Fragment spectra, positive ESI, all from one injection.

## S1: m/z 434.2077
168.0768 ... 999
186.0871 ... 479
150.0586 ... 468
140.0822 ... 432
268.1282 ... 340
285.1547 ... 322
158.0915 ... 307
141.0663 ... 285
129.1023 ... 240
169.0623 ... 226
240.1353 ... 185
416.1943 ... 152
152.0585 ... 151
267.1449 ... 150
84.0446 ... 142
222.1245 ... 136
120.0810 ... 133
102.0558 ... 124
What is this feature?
C17H32N5O6S+; most likely C17H31N5O6S as [M+H]+. No structure assigned. (p = 0.97). Observed at 3.2 min.
Ranked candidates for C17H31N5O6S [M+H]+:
CSCCC(NC(=O)C(NC(=O)CNC(=O)C(N)CCC(N)=O)C(C)C)C(=O)O (in silico): 20%
not listed: 80%
Assigned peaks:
267.1449 C12H19N4O3+
240.1353 C11H18N3O3+
222.1245 C11H16N3O2+
186.0871 C7H12N3O3+
168.0768 C7H10N3O2+
152.0585 C7H8N2O2+•
150.0586 C5H12NO2S+
141.0663 C6H9N2O2+
140.0822 C6H10N3O+
129.1023 C6H13N2O+
120.0810 C8H10N+
102.0558 C4H8NO2+
84.0446 C4H6NO+

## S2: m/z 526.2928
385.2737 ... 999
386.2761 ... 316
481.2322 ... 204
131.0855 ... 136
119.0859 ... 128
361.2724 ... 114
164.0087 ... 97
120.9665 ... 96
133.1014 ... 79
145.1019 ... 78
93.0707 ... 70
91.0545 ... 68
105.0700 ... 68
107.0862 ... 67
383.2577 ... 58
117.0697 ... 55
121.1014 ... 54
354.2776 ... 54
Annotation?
[M+H]+ of LPE 22:6, C27H44NO7P (rule-based lipid annotation). Double-bond position and branching are not determined. Observed at 6.4 min.
Assigned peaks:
385.2737 C25H37O3+
145.1019 C11H13+
133.1014 C10H13+
131.0855 C10H11+
121.1014 C9H13+
119.0859 C9H11+
117.0697 C9H9+
107.0862 C8H11+
105.0700 C8H9+
93.0707 C7H9+
91.0545 C7H7+

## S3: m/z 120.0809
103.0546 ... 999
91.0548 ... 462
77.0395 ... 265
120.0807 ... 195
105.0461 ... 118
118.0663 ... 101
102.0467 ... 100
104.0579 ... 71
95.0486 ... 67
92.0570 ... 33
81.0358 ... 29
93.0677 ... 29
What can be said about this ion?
Ion formula C8H10N+; adduct and structure open. May be an in-source fragment. (p = 1.00). Observed at 1.5 min.
Assigned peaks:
120.0807 C8H10N+ precursor
103.0546 C8H7+ (loss of NH3)
91.0548 C7H7+ (loss of CH3N)
77.0395 C6H5+ (loss of C2H5N)

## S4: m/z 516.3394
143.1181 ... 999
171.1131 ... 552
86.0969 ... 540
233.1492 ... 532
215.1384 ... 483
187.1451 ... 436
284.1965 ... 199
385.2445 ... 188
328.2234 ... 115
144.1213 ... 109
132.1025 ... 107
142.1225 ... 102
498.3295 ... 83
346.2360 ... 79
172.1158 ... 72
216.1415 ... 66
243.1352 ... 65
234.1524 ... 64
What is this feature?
C24H46N5O7+; most likely C24H45N5O7 as [M+H]+. No structure assigned. (p = 0.96). Observed at 4.4 min.
Assigned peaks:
498.3295 C24H44N5O6+ (loss of H2O)
385.2445 C18H33N4O5+
328.2234 C16H30N3O4+
284.1965 C14H26N3O3+
243.1352 C11H19N2O4+
233.1492 C10H21N2O4+
187.1451 C9H19N2O2+
171.1131 C8H15N2O2+
143.1181 C7H15N2O+
142.1225 C8H16NO+
132.1025 C6H14NO2+
86.0969 C5H12N+

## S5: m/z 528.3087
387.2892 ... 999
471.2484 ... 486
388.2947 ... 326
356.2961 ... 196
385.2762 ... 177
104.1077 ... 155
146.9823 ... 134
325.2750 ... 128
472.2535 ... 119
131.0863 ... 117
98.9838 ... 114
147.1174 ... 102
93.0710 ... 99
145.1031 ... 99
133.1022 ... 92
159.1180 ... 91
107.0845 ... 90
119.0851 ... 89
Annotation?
Ion formula C27H47NO7P+; adduct and structure open. Class: Glycerophospholipids. (p = 0.99). Observed at 6.6 min.
Assigned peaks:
387.2892 C25H39O3+
356.2961 C24H38NO+
325.2750 C20H37O3+
159.1180 C12H15+
147.1174 C11H15+
133.1022 C10H13+
131.0863 C10H11+
119.0851 C9H11+
104.1077 C5H14NO+
98.9838 H4O4P+

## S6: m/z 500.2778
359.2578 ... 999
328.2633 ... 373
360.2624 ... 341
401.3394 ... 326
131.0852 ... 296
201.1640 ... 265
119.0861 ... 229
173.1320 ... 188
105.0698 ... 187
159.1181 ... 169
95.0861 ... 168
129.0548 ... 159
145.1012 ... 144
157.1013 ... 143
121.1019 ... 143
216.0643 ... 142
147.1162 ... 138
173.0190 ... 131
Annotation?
Ion formula C25H43NO7P+; adduct and structure open. (p = 1.00). Observed at 6.2 min.
Assigned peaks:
359.2578 C23H35O3+
328.2633 C22H34NO+
216.0643 C5H15NO6P+
201.1640 C15H21+
173.1320 C13H17+
159.1181 C12H15+
157.1013 C12H13+
147.1162 C11H15+
145.1012 C11H13+
131.0852 C10H11+
129.0548 C6H9O3+
121.1019 C9H13+
119.0861 C9H11+
105.0698 C8H9+
95.0861 C7H11+

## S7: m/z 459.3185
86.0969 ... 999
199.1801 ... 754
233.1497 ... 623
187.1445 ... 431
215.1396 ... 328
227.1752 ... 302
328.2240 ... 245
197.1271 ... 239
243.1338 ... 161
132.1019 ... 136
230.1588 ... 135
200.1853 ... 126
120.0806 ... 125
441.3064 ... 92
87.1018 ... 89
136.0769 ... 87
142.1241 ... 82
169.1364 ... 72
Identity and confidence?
C22H43N4O6+; most likely C22H42N4O6 as [M+H]+. No structure assigned. (p = 0.97). Observed at 4.3 min.
Assigned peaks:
441.3064 C22H41N4O5+ (loss of H2O)
328.2240 C16H30N3O4+
243.1338 C11H19N2O4+
233.1497 C10H21N2O4+
227.1752 C12H23N2O2+
215.1396 C10H19N2O3+
199.1801 C11H23N2O+
187.1445 C9H19N2O2+
136.0769 C8H10NO+
132.1019 C6H14NO2+
120.0806 C8H10N+
86.0969 C5H12N+

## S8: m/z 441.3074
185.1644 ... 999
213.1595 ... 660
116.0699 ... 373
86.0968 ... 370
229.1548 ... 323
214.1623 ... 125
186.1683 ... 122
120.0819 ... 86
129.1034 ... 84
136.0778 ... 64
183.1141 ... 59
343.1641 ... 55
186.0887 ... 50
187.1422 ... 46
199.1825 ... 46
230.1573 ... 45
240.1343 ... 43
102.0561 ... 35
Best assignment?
C22H41N4O5+; most likely C22H40N4O5 as [M+H]+. No structure assigned. (p = 0.98). Observed at 4.2 min.
Assigned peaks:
240.1343 C11H18N3O3+
229.1548 C11H21N2O3+
213.1595 C11H21N2O2+
185.1644 C10H21N2O+
129.1034 C6H13N2O+
120.0819 C8H10N+
116.0699 C5H10NO2+
86.0968 C5H12N+

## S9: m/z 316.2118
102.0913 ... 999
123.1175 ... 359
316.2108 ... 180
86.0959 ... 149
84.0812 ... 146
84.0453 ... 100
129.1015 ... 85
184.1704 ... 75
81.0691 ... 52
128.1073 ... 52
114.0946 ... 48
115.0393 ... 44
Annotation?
C16H30NO5+; most likely C16H29NO5 as [M+H]+. No structure assigned. (p = 0.95). Observed at 3.6 min.
Ranked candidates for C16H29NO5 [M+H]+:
COC(=O)CCC(=O)OCCN1C(C)(C)CC(O)CC1(C)C: 10%
CC1(C)CC(OC(=O)CCCC(=O)O)CC(C)(C)N1CCO (in silico): 4%
COC(=O)CCC(=O)OC1CC(C)(C)N(CCO)C(C)(C)C1 (in silico): 4%
not listed: 82%
Assigned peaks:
316.2108 C16H30NO5+ precursor
184.1704 C11H22NO+
128.1073 C7H14NO+
123.1175 C9H15+
115.0393 C5H7O3+
102.0913 C5H12NO+
86.0959 C5H12N+
84.0812 C5H10N+
84.0453 C4H6NO+
81.0691 C6H9+

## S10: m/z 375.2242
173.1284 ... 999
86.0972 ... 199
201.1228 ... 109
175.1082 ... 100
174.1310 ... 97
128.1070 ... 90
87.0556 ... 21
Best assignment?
C16H31N4O6+; most likely C16H30N4O6 as [M+H]+. No structure assigned. (p = 0.97). Observed at 3.3 min.
Assigned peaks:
201.1228 C9H17N2O3+
175.1082 C7H15N2O3+
173.1284 C8H17N2O2+
128.1070 C7H14NO+
86.0972 C5H12N+

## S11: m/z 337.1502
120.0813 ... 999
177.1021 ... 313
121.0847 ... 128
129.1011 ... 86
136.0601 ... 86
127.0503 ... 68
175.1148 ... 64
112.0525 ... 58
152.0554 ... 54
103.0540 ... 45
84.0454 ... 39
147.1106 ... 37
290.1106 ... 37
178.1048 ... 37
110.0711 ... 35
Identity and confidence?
C15H21N4O5+; most likely C15H20N4O5 as [M+H]+. No structure assigned. (p = 0.97). Observed at 2.9 min.
Assigned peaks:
177.1021 C10H13N2O+
152.0554 C4H10NO5+
136.0601 C4H10NO4+
127.0503 C5H7N2O2+
120.0813 C8H10N+
103.0540 C8H7+

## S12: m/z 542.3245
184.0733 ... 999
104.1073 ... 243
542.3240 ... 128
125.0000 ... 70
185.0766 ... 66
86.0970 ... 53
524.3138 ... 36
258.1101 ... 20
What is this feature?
Level 3: LPC 20:5 | C28H48NO7P | [M+H]+. Observed at 6.3 min.
Assigned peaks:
542.3240 C28H49NO7P+ precursor
184.0733 C5H15NO4P+
125.0000 C2H6O4P+
104.1073 C5H14NO+
86.0970 C5H12N+

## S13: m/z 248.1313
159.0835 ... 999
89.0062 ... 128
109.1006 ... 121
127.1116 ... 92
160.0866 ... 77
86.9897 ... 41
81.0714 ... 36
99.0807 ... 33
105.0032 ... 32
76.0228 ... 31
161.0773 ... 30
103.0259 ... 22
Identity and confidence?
Ion formula C11H22NO3S+; adduct and structure open. (p = 0.97). Observed at 4.2 min.
Assigned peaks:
159.0835 C8H15OS+ (loss of C3H7NO2)
127.1116 C8H15O+
109.1006 C8H13+
89.0062 C3H5OS+
86.9897 C3H3OS+

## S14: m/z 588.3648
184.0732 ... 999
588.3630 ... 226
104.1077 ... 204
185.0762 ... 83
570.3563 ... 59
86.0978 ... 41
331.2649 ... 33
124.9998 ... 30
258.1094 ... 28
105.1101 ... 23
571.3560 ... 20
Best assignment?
Lipid PC 22:3 (C30H54NO8P, [M+H]+); chains and positions are not fixed. (p = 0.92). Observed at 6.0 min.
Assigned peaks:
588.3630 C30H55NO8P+ precursor
570.3563 C30H53NO7P+ (loss of H2O)
184.0732 C5H15NO4P+
104.1077 C5H14NO+

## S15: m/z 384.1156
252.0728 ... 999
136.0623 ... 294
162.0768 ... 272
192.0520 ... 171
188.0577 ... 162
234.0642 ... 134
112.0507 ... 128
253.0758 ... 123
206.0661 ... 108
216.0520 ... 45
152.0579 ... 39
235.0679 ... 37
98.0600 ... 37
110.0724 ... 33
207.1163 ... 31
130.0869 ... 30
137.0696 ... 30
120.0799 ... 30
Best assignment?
Neutral formula C14H17N5O8 ([M+H]+); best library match S-N6-succinyladenosine, SMILES O=C(O)CC(Nc1ncnc2c1ncn2C1OC(CO)C(O)C1O)C(=O)O. Observed at 3.0 min.
Assigned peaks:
252.0728 C9H10N5O4+ (piece *n1cnc2c(NC(CC(=O)O)C(=O)O)ncnc21)
234.0642 C11H10N2O4+•
216.0520 C9H6N5O2+
206.0661 C7H12NO6+
192.0520 C7H6N5O2+
188.0577 C8H6N5O+
136.0623 C5H6N5+ protonated adenine

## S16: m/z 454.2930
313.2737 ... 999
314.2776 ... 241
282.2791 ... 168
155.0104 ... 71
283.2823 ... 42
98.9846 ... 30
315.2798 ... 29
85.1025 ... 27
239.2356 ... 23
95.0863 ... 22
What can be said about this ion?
lysophosphatidylethanolamine; LPE 16:0; C21H44NO7P; [M+H]+. Branching and the place of the chain on the backbone are not determined. Observed at 6.6 min.
Assigned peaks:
313.2737 C19H37O3+
282.2791 C18H36NO+
155.0104 C3H8O5P+

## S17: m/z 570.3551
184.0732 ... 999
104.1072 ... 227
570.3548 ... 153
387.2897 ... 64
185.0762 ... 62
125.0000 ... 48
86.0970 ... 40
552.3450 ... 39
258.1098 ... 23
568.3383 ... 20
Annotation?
Level 3: LPC 22:5 | C30H52NO7P | [M+H]+. Observed at 6.7 min.
Assigned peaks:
570.3548 C30H53NO7P+ precursor
387.2897 C25H39O3+
184.0732 C5H15NO4P+
125.0000 C2H6O4P+
104.1072 C5H14NO+

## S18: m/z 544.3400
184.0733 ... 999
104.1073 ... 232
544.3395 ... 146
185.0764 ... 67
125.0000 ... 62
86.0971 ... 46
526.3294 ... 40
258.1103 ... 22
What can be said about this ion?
Lipid: LPC 20:4 (C28H50NO7P, [M+H]+). Double-bond position and branching are not determined. Observed at 6.5 min.
Assigned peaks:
544.3395 C28H51NO7P+ precursor
526.3294 C28H49NO6P+ (loss of H2O)
184.0733 C5H15NO4P+
125.0000 C2H6O4P+
104.1073 C5H14NO+
86.0971 C5H12N+

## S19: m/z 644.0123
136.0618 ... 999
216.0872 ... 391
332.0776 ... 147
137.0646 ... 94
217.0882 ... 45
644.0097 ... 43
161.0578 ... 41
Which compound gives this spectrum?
Level 4: C28H12BrF2N7O5 | [M+H]+. Observed at 1.6 min.
Assigned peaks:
644.0097 C28H13BrF2N7O5+ precursor
332.0776 C17H10N5O3+

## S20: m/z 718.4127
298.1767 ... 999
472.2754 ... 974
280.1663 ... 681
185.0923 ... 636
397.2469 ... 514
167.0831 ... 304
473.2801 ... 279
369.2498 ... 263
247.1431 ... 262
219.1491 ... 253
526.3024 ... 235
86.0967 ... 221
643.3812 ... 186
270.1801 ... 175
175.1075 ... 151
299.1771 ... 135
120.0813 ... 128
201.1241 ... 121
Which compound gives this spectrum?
C35H56N7O9+; most likely C35H55N7O9 as [M+H]+. No structure assigned. Class: Polypeptides. (p = 0.95). Observed at 4.3 min.
Ranked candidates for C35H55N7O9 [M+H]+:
CC(C)CC(NC(=O)C(CO)NC(=O)C1CCCN1C(=O)C(Cc1ccccc1)NC(=O)C(N)C(C)C)C(=O)NC(C(=O)NCC(=O)O)C(C)C (in silico): 14%
not listed: 86%
Assigned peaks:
643.3812 C33H51N6O7+ (loss of C2H5NO2)
298.1767 C14H24N3O4+
280.1663 C14H22N3O3+
270.1801 C11H22N6O2+•
247.1431 C12H17N5O+•
219.1491 C13H19N2O+
201.1241 C9H17N2O3+
185.0923 C8H13N2O3+
175.1075 C7H15N2O3+
120.0813 C8H10N+
86.0967 C5H12N+

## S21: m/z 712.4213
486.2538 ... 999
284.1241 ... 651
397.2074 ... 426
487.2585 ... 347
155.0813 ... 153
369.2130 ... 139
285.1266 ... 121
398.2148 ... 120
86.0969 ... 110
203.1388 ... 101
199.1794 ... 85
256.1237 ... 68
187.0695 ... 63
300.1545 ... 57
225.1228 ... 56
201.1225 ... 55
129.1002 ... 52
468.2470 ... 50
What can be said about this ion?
C33H58N7O10+; most likely C33H57N7O10 as [M+H]+. No structure assigned. (p = 0.92). Observed at 4.1 min.
Assigned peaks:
486.2538 C16H36N7O10+
468.2470 C21H34N5O7+
397.2074 C17H33O10+
284.1241 C12H18N3O5+
225.1228 C11H17N2O3+
203.1388 C9H19N2O3+
155.0813 C7H11N2O2+
86.0969 C5H12N+

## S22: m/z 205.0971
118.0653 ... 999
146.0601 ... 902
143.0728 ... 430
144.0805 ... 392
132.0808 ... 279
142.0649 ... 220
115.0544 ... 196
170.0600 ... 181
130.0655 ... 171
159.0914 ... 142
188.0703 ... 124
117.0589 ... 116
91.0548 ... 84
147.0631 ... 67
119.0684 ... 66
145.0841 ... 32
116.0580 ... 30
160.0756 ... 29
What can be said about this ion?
[M+H]+, C11H12N2O2, NC(Cc1c[nH]c2ccccc12)C(=O)O, Tryptophan [level 2]. Observed at 3.0 min.
Assigned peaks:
188.0703 C11H10NO2+ (loss of NH3)
170.0600 C11H8NO+ (loss of H2O + NH3)
159.0914 C10H11N2+ tryptophan immonium
146.0601 C9H8NO+ (loss of C2H5NO)
144.0805 C10H10N+ (loss of CH3NO2)
143.0728 C10H9N+•
142.0649 C10H8N+ (loss of CH5NO2)
132.0808 C9H10N+ (piece *Cc1c[nH]c2ccccc12)
130.0655 C9H8N+ indolylmethyl (quinolinium)
118.0653 C8H8N+ (piece *c1c[nH]c2ccccc12)
115.0544 C9H7+ (loss of C2H6N2O2)
91.0548 C7H7+

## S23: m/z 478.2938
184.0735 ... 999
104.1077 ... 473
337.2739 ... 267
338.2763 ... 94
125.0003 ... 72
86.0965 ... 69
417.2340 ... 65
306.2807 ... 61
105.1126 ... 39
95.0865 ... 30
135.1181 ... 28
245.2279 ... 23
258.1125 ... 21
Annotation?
Ion formula C23H45NO7P+; adduct and structure open. (p = 1.00). Observed at 6.4 min.
Assigned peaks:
337.2739 C21H37O3+
306.2807 C20H36NO+
184.0735 C5H15NO4P+
125.0003 C2H6O4P+
104.1077 C5H14NO+
86.0965 C5H12N+

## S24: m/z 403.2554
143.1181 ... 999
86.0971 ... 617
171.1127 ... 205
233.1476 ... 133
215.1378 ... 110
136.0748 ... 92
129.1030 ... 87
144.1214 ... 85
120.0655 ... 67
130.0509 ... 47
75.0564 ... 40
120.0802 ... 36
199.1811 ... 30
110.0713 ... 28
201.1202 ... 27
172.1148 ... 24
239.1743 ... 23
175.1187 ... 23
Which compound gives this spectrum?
C18H35N4O6+; most likely C18H34N4O6 as [M+H]+. No structure assigned. (p = 0.99). Observed at 3.7 min.
Assigned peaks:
171.1127 C8H15N2O2+
143.1181 C7H15N2O+
130.0509 C5H8NO3+
129.1030 C6H13N2O+
120.0655 C4H10NO3+
86.0971 C5H12N+

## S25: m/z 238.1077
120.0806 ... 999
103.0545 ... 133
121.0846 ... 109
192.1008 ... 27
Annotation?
N-lactoyl-phenylalanine, CC(O)C(=O)NC(Cc1ccccc1)C(=O)O; C12H15NO4, [M+H]+. No standard was run. Class: Carboxylic acids and derivatives. (p = 0.93). Observed at 4.2 min.
Ranked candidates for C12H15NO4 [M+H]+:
N-lactoyl-phenylalanine, CC(O)C(=O)NC(Cc1ccccc1)C(=O)O: 93%
not listed: 7%
Assigned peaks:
120.0806 C8H10N+ phenylalanine immonium
103.0545 C8H7+

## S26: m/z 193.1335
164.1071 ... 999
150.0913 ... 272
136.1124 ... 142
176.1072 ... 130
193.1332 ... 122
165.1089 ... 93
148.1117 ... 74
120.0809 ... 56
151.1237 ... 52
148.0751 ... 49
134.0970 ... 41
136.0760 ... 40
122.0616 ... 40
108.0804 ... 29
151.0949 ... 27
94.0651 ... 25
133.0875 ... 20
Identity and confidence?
C11H17N2O+; most likely C11H16N2O as [M+H]+. No structure assigned. (p = 0.93). Observed at 4.1 min.
Assigned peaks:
193.1332 C11H17N2O+ precursor
176.1072 C11H14NO+ (loss of NH3)
164.1071 C10H14NO+ (loss of CH3N)
151.1237 C9H15N2+ (loss of C2H2O)
150.0913 C9H12NO+ (loss of C2H5N)
148.1117 C10H14N+ (loss of CH3NO)
148.0751 C9H10NO+ (loss of C2H7N)
136.1124 C9H14N+ (loss of C2H3NO)
136.0760 C8H10NO+ (loss of C3H7N)
134.0970 C9H12N+ (loss of C2H5NO)
120.0809 C8H10N+ (loss of C3H7NO)

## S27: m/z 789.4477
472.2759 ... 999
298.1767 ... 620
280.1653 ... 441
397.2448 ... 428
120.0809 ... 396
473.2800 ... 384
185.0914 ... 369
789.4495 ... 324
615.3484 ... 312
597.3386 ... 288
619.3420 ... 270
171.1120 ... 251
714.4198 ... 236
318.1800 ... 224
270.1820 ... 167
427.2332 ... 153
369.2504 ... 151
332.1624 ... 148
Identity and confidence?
C38H61N8O10+; most likely C38H60N8O10 as [M+H]+. No structure assigned. (p = 0.96). Observed at 4.4 min.
Assigned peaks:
789.4495 C38H61N8O10+ precursor
714.4198 C36H56N7O8+ (loss of C2H5NO2)
619.3420 C25H47N8O10+
427.2332 C22H35O8+
332.1624 C18H18N7+
298.1767 C14H24N3O4+
280.1653 C14H22N3O3+
270.1820 C13H24N3O3+
120.0809 C8H10N+

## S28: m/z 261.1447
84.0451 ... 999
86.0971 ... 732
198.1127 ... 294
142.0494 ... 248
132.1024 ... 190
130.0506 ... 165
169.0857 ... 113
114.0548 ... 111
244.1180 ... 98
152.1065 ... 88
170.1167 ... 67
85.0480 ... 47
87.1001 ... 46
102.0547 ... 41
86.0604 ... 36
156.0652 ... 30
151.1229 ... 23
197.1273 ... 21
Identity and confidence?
[M+H]+ of C11H20N2O5: gamma-Glutamylleucine, CC(C)CC(NC(=O)CCC(N)C(=O)O)C(=O)O, or an isomer much like it. (p = 0.91). Observed at 3.1 min.
Ranked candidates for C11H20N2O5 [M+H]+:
gamma-Glutamylleucine, CC(C)CC(NC(=O)CCC(N)C(=O)O)C(=O)O: 48%
gamma-Glu-Ile, CCC(C)C(NC(=O)CCC(N)C(=O)O)C(=O)O: 5%
CC(C)CC(NC(CCC(N)=O)C(=O)O)C(=O)O: 4%
Glu-Leu, CC(C)CC(NC(=O)C(N)CCC(=O)O)C(=O)O: 3%
not listed: 40%
Assigned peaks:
244.1180 C11H18NO5+ (loss of NH3)
198.1127 C10H16NO3+ (loss of CH5NO2)
169.0857 C9H13O3+ (loss of C2H8N2O2)
152.1065 C9H14NO+
142.0494 C6H8NO3+
132.1024 C6H14NO2+
130.0506 C5H8NO3+
114.0548 C5H8NO2+
102.0547 C4H8NO2+
86.0971 C5H12N+
84.0451 C4H6NO+

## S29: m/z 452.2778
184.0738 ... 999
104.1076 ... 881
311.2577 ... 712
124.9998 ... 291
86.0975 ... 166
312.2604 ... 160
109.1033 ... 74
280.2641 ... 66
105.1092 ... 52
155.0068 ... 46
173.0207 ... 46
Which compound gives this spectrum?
Ion formula C21H43NO7P+; adduct and structure open. (p = 1.00). Observed at 6.3 min.
Assigned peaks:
311.2577 C19H35O3+
280.2641 C18H34NO+
184.0738 C5H15NO4P+
173.0207 C3H10O6P+
124.9998 C2H6O4P+
104.1076 C5H14NO+
86.0975 C5H12N+

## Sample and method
Organism: Kyphosus hawaiiensis
Instrument: maXis
Study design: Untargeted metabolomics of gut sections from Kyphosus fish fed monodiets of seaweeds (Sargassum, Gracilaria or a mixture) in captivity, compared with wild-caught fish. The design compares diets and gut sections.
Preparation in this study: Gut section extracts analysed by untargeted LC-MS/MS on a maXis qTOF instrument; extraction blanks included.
Run details: setting: farmed; material: pyloric caeca; treatment: mixed Sargassum and Gracilaria diet
Title: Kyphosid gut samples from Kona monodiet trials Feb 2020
